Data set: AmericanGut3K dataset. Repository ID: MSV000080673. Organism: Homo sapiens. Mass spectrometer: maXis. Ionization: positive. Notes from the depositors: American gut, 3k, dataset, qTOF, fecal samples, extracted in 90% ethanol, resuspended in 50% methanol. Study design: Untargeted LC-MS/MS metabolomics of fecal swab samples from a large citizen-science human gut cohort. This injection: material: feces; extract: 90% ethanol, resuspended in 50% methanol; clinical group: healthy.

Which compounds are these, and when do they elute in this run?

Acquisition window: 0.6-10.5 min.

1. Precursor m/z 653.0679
243.149 | 21; 221.137 | 34; 199.125 | 19;
177.112 | 51; 146.093 | 25; 133.085 | 100;
124.082 | 36; 89.059 | 44 [C4H9O2+]; 87.044 | 18 [C4H7O2+];
80.054 | 26
2. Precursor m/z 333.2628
297.244 | 20; 280.234 | 25; 279.232 | 100 [C18H31O2+ loss of 3 H2O];
201.147 | 7 [C11H21O3+]; 187.132 | 8 [C10H19O3+]; 169.122 | 11 [C10H17O2+];
151.111 | 7 [C10H15O+]; 123.117 | 8 [C9H15+]; 95.085 | 8 [C7H11+];
81.069 | 10 [C6H9+]
3. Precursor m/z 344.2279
344.226 | 8 [precursor]; 328.204 | 16; 327.201 | 100 [C14H31O8+ loss of NH3];
327.158 | 4; 221.138 | 4; 177.111 | 14;
133.085 | 39 [C6H13O3+ from *CCOCCOCCO]; 89.058 | 38 [C4H9O2+ from *CCOCCO]
4. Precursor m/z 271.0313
271.031 | 52 [precursor]; 158.009 | 4 [C6H8NS2+]; 157.014 | 7;
156.011 | 100 [C6H6NO2S+ from *S(=O)(=O)c1ccc(N)cc1]; 116.027 | 4 [C3H6N3S+]; 108.043 | 16;
92.048 | 12 [C6H6N+ from *c1ccc(N)cc1]
5. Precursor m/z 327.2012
327.202 | 100 [precursor]; 283.176 | 9; 239.148 | 9 [C10H23O6+ from *OCCOCCOCCOCCOCCO];
178.116 | 5; 177.112 | 41; 134.088 | 4;
133.085 | 88 [C6H13O3+ from *CCOCCOCCO]; 107.072 | 6; 90.062 | 4;
89.059 | 82 [C4H9O2+ from *CCOCCO]

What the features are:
1 (653.0679): Formula C19H15F3N8O15 ([M+H]+), rings plus double bonds: 15. No structure assigned. Retention time: 4.0 min.
2 (333.2628): Likely formula C18H36O5 ([M+H]+, ion C18H37O5+). Likely class: Fatty Acyls. (p = 0.98). Retention time: 4.8 min.
Candidates for C18H36O5 [M+H]+, with the chance of each: 9% 10,11,12-trihydroxyoctadecanoic acid, CCCCCCC(O)C(O)C(O)CCCCCCCCC(=O)O; 4% 9,11,12-trihydroxyoctadecanoic acid, CCCCCCC(O)C(O)CC(O)CCCCCCCC(=O)O; 4% 9,10,12-trihydroxyoctadecanoic acid, CCCCCCC(O)CC(O)C(O)CCCCCCCC(=O)O; 3% Isophloionolic acid, O=C(O)CCCCCCCC(O)C(O)CCCCCCCCO; 80% other
3 (344.2279): C14H30O8, seen as [M+NH4]+; assigned to heptaethylene glycol, OCCOCCOCCOCCOCCOCCOCCO. Likely class: Organooxygen compounds. Retention time: 2.4 min.
Candidates for C14H30O8 [M+NH4]+, with the chance of each: 97% heptaethylene glycol, OCCOCCOCCOCCOCCOCCOCCO; 3% other
4 (271.0313): Neutral formula C9H10N4O2S2 ([M+H]+); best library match sulfamethizole, SMILES Nc1ccc(S(=O)(=O)Nc2nnc(C)s2)cc1. (Benzenoids / Benzene and substituted derivatives). Retention time: 2.5 min.
5 (327.2012): C14H30O8, seen as [M+H]+; assigned to heptaethylene glycol, OCCOCCOCCOCCOCCOCCOCCO. Likely class: Organooxygen compounds. Retention time: 2.4 min.
Candidates for C14H30O8 [M+H]+, with the chance of each: 94% heptaethylene glycol, OCCOCCOCCOCCOCCOCCOCCO; 6% other
